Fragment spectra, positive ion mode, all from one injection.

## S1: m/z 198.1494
198.1494; 100.0 <precursor>
86.0601; 61.9 <C4H8NO+ (C7H12O lost)>
98.0601; 11.5 <C5H8NO+ (C6H12O lost)>
95.0856; 11.4 <C7H11+ (C4H9NO2 lost)>
85.0285; 6.4 <C4H5O2+ (C7H15N lost)>
128.9510; 4.9
158.0030; 4.6
125.0028; 4.4
100.0758; 4.3 <C5H10NO+ (C6H10O lost)>
71.0494; 4.1 <C4H7O+ (C7H13NO lost)>
106.9921; 3.7
74.0967; 3.6 <C4H12N+ (C7H8O2 lost)>
135.1171; 3.1 <C10H15+ (CH5NO2 lost)>
69.0702; 3.1 <C5H9+ (C6H11NO2 lost)>
Annotation?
The ion is C11H20NO2+. tR 213 s.

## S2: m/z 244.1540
227.1279; 100.0 <C12H19O4+ (NH3 lost)>
163.1118; 37.7 <C11H15O+ (CH7NO3 lost)>
135.1171; 19.2 <C10H15+ (C2H7NO4 lost)>
228.1313; 15.2
209.1175; 12.2 <C12H17O3+ (H2O + NH3 lost)>
95.0856; 11.2 <C7H11+ (C5H11NO4 lost)>
109.1014; 9.7 <C8H13+ (C4H9NO4 lost)>
107.0857; 9.3 <C8H11+ (C4H11NO4 lost)>
121.1014; 8.5 <C9H13+ (C3H9NO4 lost)>
181.1226; 8.5 <C11H17O2+ (CH5NO2 lost)>
145.1016; 8.3 <C11H13+ (CH9NO4 lost)>
93.0700; 7.8 <C7H9+ (C5H13NO4 lost)>
81.0701; 6.0 <C6H9+ (C6H13NO4 lost)>
99.0441; 5.9 <C5H7O2+ (C7H15NO2 lost)>
Which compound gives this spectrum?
The ion is C12H22NO4+. tR 214 s.

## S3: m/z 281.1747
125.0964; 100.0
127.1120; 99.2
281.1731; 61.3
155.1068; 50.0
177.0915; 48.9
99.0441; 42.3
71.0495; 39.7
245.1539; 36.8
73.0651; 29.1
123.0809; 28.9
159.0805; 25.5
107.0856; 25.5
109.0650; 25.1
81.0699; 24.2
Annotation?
No confident match or formula. tR 216 s.

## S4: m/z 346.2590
125.0964; 100.0 <C8H13O+>
311.2218; 74.7 <C18H31O4+ (H2O + NH3 lost)>
293.2111; 50.2 <C18H29O3+ (2 H2O + NH3 lost)>
155.1068; 42.5 <C9H15O2+ (C9H21NO3 lost)>
127.1120; 38.5 <C8H15O+>
275.2006; 32.4 <C18H27O2+ (H9NO3 lost)>
123.0807; 24.7 <C8H11O+>
107.0857; 22.6 <C8H11+>
193.1593; 22.5
99.0441; 21.8 <C5H7O2+>
109.1014; 20.6 <C8H13+>
211.1697; 20.3 <C13H23O2+ (C5H13NO3 lost)>
189.1277; 19.2 <C13H17O+ (C5H19NO4 lost)>
93.0700; 17.4 <C7H9+>
Annotation?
Ion C18H36NO5+, likely [M+NH4]+ of C18H32O5; structure open. tR 217 s.

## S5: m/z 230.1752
195.1385; 100.0 <C12H19O2+ (H2O + NH3 lost)>
177.1276; 42.7 <C12H17O+ (2 H2O + NH3 lost)>
137.0965; 39.6 <C9H13O+ (C3H11NO2 lost)>
121.1014; 30.5 <C9H13+ (C3H11NO3 lost)>
149.1327; 24.3 <C11H17+ (CH7NO3 lost)>
196.1418; 14.6
213.1488; 10.5 <C12H21O3+ (NH3 lost)>
119.0858; 9.2 <C9H11+ (C3H13NO3 lost)>
151.0756; 8.5
109.1014; 7.6 <C8H13+ (C4H11NO3 lost)>
111.0806; 7.3 <C7H11O+ (C5H13NO2 lost)>
178.1310; 6.5
135.1171; 6.2 <C10H15+ (C2H9NO3 lost)>
107.0857; 4.5 <C8H11+ (C4H13NO3 lost)>
Annotation?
Ion C12H24NO3+, likely [M+NH4]+ of C12H20O3; structure open. Class: Lactones. tR 218 s.

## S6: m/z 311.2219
125.0964; 100.0 <C8H13O+ (C10H18O3 lost)>
127.1120; 70.7 <C8H15O+ (C10H16O3 lost)>
209.1176; 70.3 <C12H17O3+ (C6H14O lost)>
173.0964; 49.3
109.1014; 48.9 <C8H13+>
193.1592; 48.4 <C13H21O+ (C5H10O3 lost)>
123.0806; 48.2 <C8H11O+ (C10H20O3 lost)>
155.1068; 47.4 <C9H15O2+ (C9H16O2 lost)>
95.0856; 46.2 <C7H11+>
107.0856; 45.7 <C8H11+>
275.2007; 45.5 <C18H27O2+ (2 H2O lost)>
169.1225; 41.2 <C10H17O2+ (C8H14O2 lost)>
191.1071; 39.6
93.0700; 33.5 <C7H9+>
Annotation?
The ion is C18H31O4+. tR 218 s.

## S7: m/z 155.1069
95.0856; 100.0 <C7H11+ (C2H4O2 lost)>
109.1014; 46.6 <C8H13+ (CH2O2 lost)>
67.0546; 43.5 <C5H7+ (C4H8O2 lost)>
71.0858; 35.9 <C5H11+ (C4H4O2 lost)>
113.9639; 33.0
85.0285; 31.1 <C4H5O2+ (C5H10 lost)>
71.0494; 24.0 <C4H7O+ (C5H8O lost)>
55.0547; 21.1 <C4H7+ (C5H8O2 lost)>
99.0805; 17.1 <C6H11O+ (C3H4O lost)>
93.0700; 17.0 <C7H9+ (C2H6O2 lost)>
119.0858; 14.8 <C9H11+ (2 H2O lost)>
114.0916; 13.0
137.0965; 12.9 <C9H13O+ (H2O lost)>
72.9374; 11.9
What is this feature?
The ion is C9H15O2+. May be an in-source fragment of S3. tR 219 s.

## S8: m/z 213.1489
137.0965; 100.0 <C9H13O+ (C3H8O2 lost)>
121.1014; 57.3 <C9H13+ (C3H8O3 lost)>
195.1385; 54.5 <C12H19O2+ (H2O lost)>
177.1277; 45.2 <C12H17O+ (2 H2O lost)>
149.1327; 45.1 <C11H17+ (CH2O2 + H2O lost)>
151.0755; 43.5 <C9H11O2+ (C3H10O lost)>
123.0807; 37.0 <C8H11O+ (C4H10O2 lost)>
109.1013; 31.0 <C8H13+ (C4H8O3 lost)>
119.0858; 24.4 <C9H11+ (C3H10O3 lost)>
135.1171; 18.0 <C10H15+ (C2H6O3 lost)>
95.0856; 18.0 <C7H11+ (C5H10O3 lost)>
111.0806; 17.5 <C7H11O+ (C5H10O2 lost)>
107.0857; 14.9 <C8H11+ (C4H10O3 lost)>
83.0857; 12.4 <C6H11+ (C6H10O3 lost)>
Identity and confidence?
The ion is C12H21O3+. tR 219 s.

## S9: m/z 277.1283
157.0497; 100.0 <C7H9O4+ (C5H12O3 lost)>
133.0499; 15.3 <C5H9O4+ (C7H12O3 lost)>
86.0965; 12.1
129.0185; 9.3 <C5H5O4+ (C7H16O3 lost)>
158.0530; 8.6
105.0184; 6.3 <C3H5O4+ (C9H16O3 lost)>
99.0441; 4.1
115.0391; 3.9 <C5H7O3+ (C7H14O4 lost)>
203.0920; 3.4 <C9H15O5+ (C3H6O2 lost)>
139.0030; 2.6
97.0649; 2.4
81.0700; 2.1
157.0133; 1.7
95.0856; 1.6
Identity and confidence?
[M+H]+ of Triethyl citrate (C12H20O7); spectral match. CCOC(=O)CC(O)(CC(=O)OCC)C(=O)OCC. tR 221 s.

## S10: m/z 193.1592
135.1171; 100.0 <C10H15+ (C3H6O lost)>
175.1484; 38.0 <C13H19+ (H2O lost)>
133.1015; 35.0 <C10H13+ (C3H8O lost)>
107.0857; 22.0 <C8H11+ (C5H10O lost)>
119.0858; 19.5 <C9H11+ (C4H10O lost)>
93.0700; 16.5 <C7H9+ (C6H12O lost)>
193.1593; 15.8 <precursor>
136.1205; 10.1
105.0700; 7.0 <C8H9+ (C5H12O lost)>
137.0965; 6.6 <C9H13O+ (C4H8 lost)>
95.0856; 6.4 <C7H11+ (C6H10O lost)>
81.0700; 6.3 <C6H9+ (C7H12O lost)>
176.1518; 5.9
123.1170; 5.0 <C9H15+ (C4H6O lost)>
Annotation?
The ion is C13H21O+. tR 221 s.

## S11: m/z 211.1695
135.1171; 100.0 <C10H15+ (C3H8O2 lost)>
99.0441; 84.6 <C5H7O2+ (C8H16 lost)>
149.0599; 73.5
151.1119; 55.9 <C10H15O+ (C3H8O lost)>
175.1484; 55.0 <C13H19+ (2 H2O lost)>
133.1015; 44.9 <C10H13+ (C3H10O2 lost)>
105.0336; 41.8
119.0858; 32.9
107.0857; 28.8 <C8H11+ (C5H12O2 lost)>
147.1171; 23.2 <C11H15+ (C2H8O2 lost)>
71.0494; 22.0 <C4H7O+ (C9H16O lost)>
93.0700; 21.4 <C7H9+ (C6H14O2 lost)>
95.0856; 20.8 <C7H11+ (C6H12O2 lost)>
141.0914; 17.0 <C8H13O2+ (C5H10 lost)>
What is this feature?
Ion C13H23O2+, likely [M+H]+ of C13H22O2; structure open. tR 222 s.

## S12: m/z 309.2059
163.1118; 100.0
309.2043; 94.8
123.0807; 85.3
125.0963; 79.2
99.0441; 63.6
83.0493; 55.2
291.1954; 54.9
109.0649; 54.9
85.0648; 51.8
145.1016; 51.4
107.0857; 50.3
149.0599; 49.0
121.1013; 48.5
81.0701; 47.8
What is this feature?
No confident match or formula. tR 223 s.

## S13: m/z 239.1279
105.0336; 100.0 <C7H5O+ (C6H14O3 lost)>
163.0754; 87.3 <C10H11O2+ (C3H8O2 lost)>
164.0788; 10.8
106.0369; 7.8
59.0496; 3.0
123.0806; 1.7
91.0542; 1.3
95.0492; 1.1
Best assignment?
Ion C13H19O4+, likely [M+H]+ of C13H18O4; structure open. tR 225 s.

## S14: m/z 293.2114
113.0599; 100.0 <C6H9O2+ (C12H20O lost)>
171.1382; 73.2 <C10H19O2+ (C8H10O lost)>
95.0856; 66.7 <C7H11+ (C11H18O3 lost)>
127.1120; 56.4 <C8H15O+ (C10H14O2 lost)>
107.0856; 50.3 <C8H11+ (C10H18O3 lost)>
121.1015; 48.7 <C9H13+ (C9H16O3 lost)>
119.0859; 46.7 <C9H11+ (C9H18O3 lost)>
93.0700; 44.8 <C7H9+>
275.2010; 44.7 <C18H27O2+ (H2O lost)>
81.0700; 43.8 <C6H9+>
71.0495; 41.5 <C4H7O+>
149.0964; 39.1 <C10H13O+ (C8H16O2 lost)>
105.0701; 36.2 <C8H9+ (C10H20O3 lost)>
109.1013; 35.9 <C8H13+ (C10H16O3 lost)>
What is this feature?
The ion is C18H29O3+. tR 225 s.

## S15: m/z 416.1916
149.0599; 100.0 <C9H9O2+>
89.0598; 18.6 <C4H9O2+>
99.0441; 17.7 <C5H7O2+>
105.0336; 11.0 <C7H5O+>
150.0631; 10.0
193.0863; 7.4 <C11H13O3+>
145.0498; 4.5 <C6H9O4+>
233.1017; 4.2 <C10H17O6+ (C9H13NO3 lost)>
71.0494; 3.9
189.0760; 3.7
167.1064; 3.5
125.0965; 3.5
107.0857; 3.4
123.0806; 3.2
Identity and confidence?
Ion C19H30NO9+, likely [M+NH4]+ of C19H26O9; structure open. tR 227 s.
Candidates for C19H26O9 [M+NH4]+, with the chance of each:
  O=C(CCC(=O)OCCOCCOC(=O)c1ccccc1)OCCOCCO (in silico): 11%
  something else: 89%

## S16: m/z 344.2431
309.2061; 100.0 <C18H29O4+ (H2O + NH3 lost)>
223.1329; 99.4
291.1954; 66.8 <C18H27O3+ (2 H2O + NH3 lost)>
99.0441; 66.3 <C5H7O2+>
205.1225; 62.7
149.0962; 33.6 <C10H13O+ (C8H21NO4 lost)>
155.1068; 31.6 <C9H15O2+ (C9H19NO3 lost)>
163.1118; 29.4 <C11H15O+ (C7H19NO4 lost)>
127.1119; 27.1 <C8H15O+>
273.1846; 25.8 <C18H25O2+ (H9NO3 lost)>
123.0806; 25.5 <C8H11O+>
109.0649; 24.2 <C7H9O+>
107.0856; 21.8 <C8H11+>
93.0699; 21.4 <C7H9+>
What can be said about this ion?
Ion C18H34NO5+, likely [M+NH4]+ of C18H30O5; structure open. tR 228 s.

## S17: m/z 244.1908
226.1803; 100.0 <C13H24NO2+ (H2O lost)>
180.1749; 29.2 <C12H22N+ (CH2O2 + H2O lost)>
227.1836; 14.7
163.1482; 14.5 <C12H19+ (CH7NO3 lost)>
208.1699; 12.5 <C13H22NO+ (2 H2O lost)>
81.0700; 10.3 <C6H9+ (C7H17NO3 lost)>
83.0857; 8.2 <C6H11+ (C7H15NO3 lost)>
95.0856; 8.1 <C7H11+ (C6H15NO3 lost)>
107.0857; 7.7 <C8H11+ (C5H15NO3 lost)>
97.1012; 7.4 <C7H13+ (C6H13NO3 lost)>
121.1014; 6.5 <C9H13+ (C4H13NO3 lost)>
198.1858; 5.5 <C12H24NO+ (CH2O2 lost)>
181.1590; 5.4 <C12H21O+ (CH5NO2 lost)>
173.1328; 5.0 <C13H17+ (H9NO3 lost)>
Annotation?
Ion C13H26NO3+, likely [M+H]+ of C13H25NO3; structure open. Class: Fatty Acyls. tR 230 s.
Candidates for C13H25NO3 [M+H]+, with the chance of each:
  13-amino-13-oxotridecanoic acid, NC(=O)CCCCCCCCCCCC(=O)O (in silico): 21%
  something else: 79%

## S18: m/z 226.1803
226.1803; 100.0 <precursor>
180.1750; 83.3 <C12H22N+ (CH2O2 lost)>
107.0857; 49.7 <C8H11+ (C5H13NO2 lost)>
81.0701; 46.2 <C6H9+ (C7H15NO2 lost)>
163.1482; 43.4 <C12H19+ (CH5NO2 lost)>
83.0857; 43.3 <C6H11+ (C7H13NO2 lost)>
149.1327; 43.2 <C11H17+ (C2H7NO2 lost)>
121.1014; 42.9 <C9H13+ (C4H11NO2 lost)>
95.0856; 40.4 <C7H11+ (C6H13NO2 lost)>
209.1541; 39.4 <C13H21O2+ (NH3 lost)>
109.1014; 38.4 <C8H13+ (C5H11NO2 lost)>
97.1013; 31.6 <C7H13+ (C6H11NO2 lost)>
90.9767; 30.9
93.0700; 28.8 <C7H9+ (C6H15NO2 lost)>
Identity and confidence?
The ion is C13H24NO2+. Possibly an in-source product of S17. tR 230 s.

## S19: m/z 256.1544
163.0754; 100.0 <C10H11O2+ (C3H11NO2 lost)>
105.0336; 46.3 <C7H5O+ (C6H17NO3 lost)>
164.0789; 12.3
167.0857; 6.5 <C13H11+ (H11NO4 lost)>
59.0496; 4.3 <C3H7O+ (C10H15NO3 lost)>
106.0370; 3.8
239.1279; 1.5
Which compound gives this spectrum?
The ion is C13H22NO4+. tR 231 s.

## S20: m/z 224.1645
134.0967; 100.0 <C9H12N+ (C4H10O2 lost)>
143.1069; 87.9 <C8H15O2+ (C5H7N lost)>
125.0964; 50.8 <C8H13O+ (C5H9NO lost)>
206.1543; 27.2 <C13H20NO+ (H2O lost)>
107.0856; 25.1 <C8H11+ (C5H11NO2 lost)>
188.1437; 15.6 <C13H18N+ (2 H2O lost)>
97.1012; 11.7 <C7H13+ (C6H9NO2 lost)>
135.1000; 9.6
146.0967; 9.3 <C10H12N+ (C3H10O2 lost)>
71.0495; 7.9 <C4H7O+ (C9H15NO lost)>
149.0599; 7.6
144.1102; 7.5
149.1327; 7.0 <C11H17+ (C2H5NO2 lost)>
85.0649; 6.1 <C5H9O+ (C8H13NO lost)>
Best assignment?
The ion is C13H22NO2+. tR 232 s.

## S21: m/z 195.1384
81.0701; 100.0 <C6H9+ (C6H10O2 lost)>
93.0700; 60.7 <C7H9+ (C5H10O2 lost)>
67.0546; 59.6 <C5H7+ (C7H12O2 lost)>
133.1015; 47.6 <C10H13+ (C2H6O2 lost)>
135.1171; 43.8 <C10H15+ (C2H4O2 lost)>
107.0856; 40.0 <C8H11+ (C4H8O2 lost)>
95.0856; 34.2 <C7H11+ (C5H8O2 lost)>
195.1385; 32.1 <precursor>
149.1326; 31.3 <C11H17+ (CH2O2 lost)>
79.0544; 28.0 <C6H7+ (C6H12O2 lost)>
159.1169; 27.2 <C12H15+ (2 H2O lost)>
91.0543; 23.6 <C7H7+ (C5H12O2 lost)>
83.0857; 21.3 <C6H11+ (C6H8O2 lost)>
121.1014; 19.7 <C9H13+ (C3H6O2 lost)>
Annotation?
The ion is C12H19O2+. tR 233 s.

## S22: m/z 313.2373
277.2163; 100.0 <C18H29O2+ (2 H2O lost)>
109.1013; 95.1 <C8H13+>
67.0546; 94.1 <C5H7+>
81.0700; 84.8 <C6H9+>
128.1437; 82.7
173.1175; 78.8 <C9H17O3+ (C9H16O lost)>
95.0855; 71.8 <C7H11+>
93.0700; 68.2 <C7H9+>
107.0857; 63.3 <C8H11+>
155.1069; 62.1 <C9H15O2+ (C9H18O2 lost)>
149.0599; 58.0 <C9H9O2+ (C9H24O2 lost)>
121.1015; 55.8 <C9H13+ (C9H20O4 lost)>
69.0702; 55.4 <C5H9+>
295.2273; 55.0 <C18H31O3+ (H2O lost)>
Annotation?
The ion is C18H33O4+. tR 233 s.

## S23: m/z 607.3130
166.0864; 100.0 <C9H12NO2+>
148.0759; 22.1 <C9H10NO+>
180.1021; 18.3 <C10H14NO2+>
291.1703; 12.4 <C16H23N2O3+>
168.1020; 10.2 <C9H14NO2+>
167.0897; 8.3
303.1703; 5.6 <C17H23N2O3+>
273.1599; 3.9
293.1862; 3.0
287.1390; 2.8
305.1494; 2.6
150.0916; 2.6
124.0759; 2.5
181.1056; 2.0
Best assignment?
The ion is C33H43N4O7+. Class: Tetrapyrroles and derivatives. tR 234 s.

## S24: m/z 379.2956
361.2851; 100.0 <C22H37N2O2+ (H2O lost)>
72.0811; 69.0 <C4H10N+>
344.2586; 39.9 <C22H34NO2+ (H2O + NH3 lost)>
379.2956; 26.6 <precursor>
362.2885; 23.5
67.0546; 18.0 <C5H7+>
81.0700; 16.6 <C6H9+>
147.0807; 14.7 <C10H11O+>
245.1901; 13.7 <C17H25O+ (C5H14N2O2 lost)>
163.0754; 13.2 <C10H11O2+>
175.0757; 11.8 <C11H11O2+>
273.1850; 11.6
290.2116; 11.4 <C18H28NO2+ (C4H11NO lost)>
345.2618; 11.2
What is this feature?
Ion C22H39N2O3+, likely [M+H]+ of C22H38N2O3; structure open. tR 235 s.

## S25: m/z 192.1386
119.0493; 100.0 <C8H7O+ (*C(=O)c1cccc(C)c1)>
192.1386; 69.7 <precursor>
120.0526; 9.0
100.0757; 6.5 <C5H10NO+ (*C(=O)N(CC)CC)>
72.0447; 2.9 <C3H6NO+ (C9H12 lost)>
109.0649; 2.0 <C7H9O+ (C5H9N lost)>
91.0542; 1.2 <C7H7+ (*c1cccc(C)c1)>
Identity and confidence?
C12H17NO, seen as [M+H]+. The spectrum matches DEET, CCN(CC)C(=O)c1cccc(C)c1 (MSI level 2). tR 240 s.

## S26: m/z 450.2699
245.1384; 100.0 <C12H21O5+>
227.1278; 72.8 <C12H19O4+>
125.0963; 49.8 <C8H13O+>
189.1125; 49.7 <C9H17O4+>
97.1012; 31.0 <C7H13+>
415.2327; 22.4 <C21H35O8+ (H2O + NH3 lost)>
171.1017; 21.6 <C9H15O3+>
246.1418; 14.2
228.1312; 10.0
107.0856; 8.9 <C8H11+>
397.2220; 8.6 <C21H33O7+ (2 H2O + NH3 lost)>
83.0856; 7.1 <C6H11+>
416.2360; 5.5
55.0547; 5.2 <C4H7+>
What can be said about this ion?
Tentative composition C21H40NO9+. tR 240 s.

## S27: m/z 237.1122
105.0336; 100.0 <C7H5O+ (C6H12O3 lost)>
163.0754; 67.3 <C10H11O2+ (C3H6O2 lost)>
59.0496; 11.3 <C3H7O+ (C10H10O3 lost)>
115.0756; 7.9 <C6H11O2+ (C7H6O2 lost)>
164.0788; 6.3
106.0370; 5.8
192.1387; 5.3
97.0649; 4.4 <C6H9O+ (C7H8O3 lost)>
57.0340; 2.2
178.0865; 1.6
69.0702; 1.5
119.0493; 1.4
95.0492; 1.3
123.0807; 1.3
Which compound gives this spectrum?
Ion C13H17O4+, likely [M+H]+ of C13H16O4; structure open. tR 241 s.

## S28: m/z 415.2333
97.1013; 100.0 <C7H13+>
125.0964; 91.7 <C8H13O+>
227.1280; 58.6 <C12H19O4+ (C9H16O4 lost)>
189.1125; 57.2 <C9H17O4+>
415.2321; 31.6 <precursor>
107.0857; 28.3 <C8H11+>
171.1018; 22.8 <C9H15O3+>
83.0856; 22.7 <C6H11+>
55.0547; 16.4 <C4H7+>
81.0701; 16.4 <C6H9+>
99.0440; 13.0 <C5H7O2+>
67.0545; 12.8 <C5H7+>
93.0701; 12.2 <C7H9+>
153.0911; 11.9 <C9H13O2+>
Annotation?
The ion is C21H35O8+. tR 242 s.

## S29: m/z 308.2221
209.1539; 100.0 <C13H21O2+ (C5H9NO lost)>
134.0967; 86.5 <C9H12N+ (C9H18O3 lost)>
99.0441; 80.1 <C5H7O2+>
133.1014; 64.9 <C10H13+ (C8H17NO3 lost)>
290.2115; 62.1 <C18H28NO2+ (H2O lost)>
191.1434; 60.0 <C13H19O+ (C5H11NO2 lost)>
173.1327; 47.1 <C13H17+ (C5H13NO3 lost)>
149.0600; 46.0 <C9H9O2+ (C9H21NO lost)>
109.1013; 34.6 <C8H13+ (C10H17NO3 lost)>
123.0805; 32.0 <C8H11O+ (C10H19NO2 lost)>
71.0494; 31.3 <C4H7O+>
93.0699; 30.5 <C7H9+>
151.1120; 28.7 <C10H15O+ (C8H15NO2 lost)>
81.0700; 28.2 <C6H9+>
What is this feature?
The ion is C18H30NO3+. tR 242 s.

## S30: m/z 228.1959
95.0856; 100.0 <C7H11+ (C6H15NO2 lost)>
109.1013; 70.5 <C8H13+ (C5H13NO2 lost)>
175.1484; 70.3 <C13H19+ (2 H2O + NH3 lost)>
83.0857; 43.4 <C6H11+ (C7H15NO2 lost)>
81.0700; 42.5 <C6H9+ (C7H17NO2 lost)>
97.1012; 31.8 <C7H13+ (C6H13NO2 lost)>
67.0546; 30.8 <C5H7+ (C8H19NO2 lost)>
133.1015; 30.8 <C10H13+ (C3H13NO2 lost)>
193.1592; 27.2 <C13H21O+ (H2O + NH3 lost)>
119.0857; 22.6 <C9H11+ (C4H15NO2 lost)>
69.0702; 22.4 <C5H9+ (C8H17NO2 lost)>
55.0547; 21.5 <C4H7+ (C9H19NO2 lost)>
147.1171; 13.3 <C11H15+ (C2H11NO2 lost)>
93.0700; 13.2 <C7H9+ (C6H17NO2 lost)>
Best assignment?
The ion is C13H26NO2+. Class: Fatty Acyls. tR 244 s.

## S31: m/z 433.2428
227.1278; 100.0 <C12H19O4+>
125.0963; 58.1 <C8H13O+>
97.1012; 51.3 <C7H13+>
189.1125; 48.2 <C9H17O4+>
245.1386; 39.9 <C12H21O5+ (C9H16O4 lost)>
415.2329; 26.0 <C21H35O8+ (H2O lost)>
171.1017; 18.9 <C9H15O3+>
107.0857; 14.2 <C8H11+>
228.1312; 13.5
83.0857; 11.7 <C6H11+>
55.0547; 10.5 <C4H7+>
309.1234; 10.0
397.2215; 9.4 <C21H33O7+ (2 H2O lost)>
153.0912; 8.6 <C9H13O2+>
Annotation?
Tentative composition C21H37O9+. tR 244 s.

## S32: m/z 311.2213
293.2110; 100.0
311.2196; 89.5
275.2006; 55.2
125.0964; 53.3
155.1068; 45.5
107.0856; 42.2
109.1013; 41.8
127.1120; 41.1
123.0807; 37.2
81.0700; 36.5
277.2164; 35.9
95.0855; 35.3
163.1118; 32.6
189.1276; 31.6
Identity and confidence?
Not annotated. tR 245 s.

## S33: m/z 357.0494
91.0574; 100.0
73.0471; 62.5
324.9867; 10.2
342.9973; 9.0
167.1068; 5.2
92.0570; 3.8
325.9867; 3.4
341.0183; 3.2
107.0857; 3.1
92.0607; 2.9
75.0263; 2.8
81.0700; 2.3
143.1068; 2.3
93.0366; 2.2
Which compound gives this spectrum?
Unknown. tR 245 s.
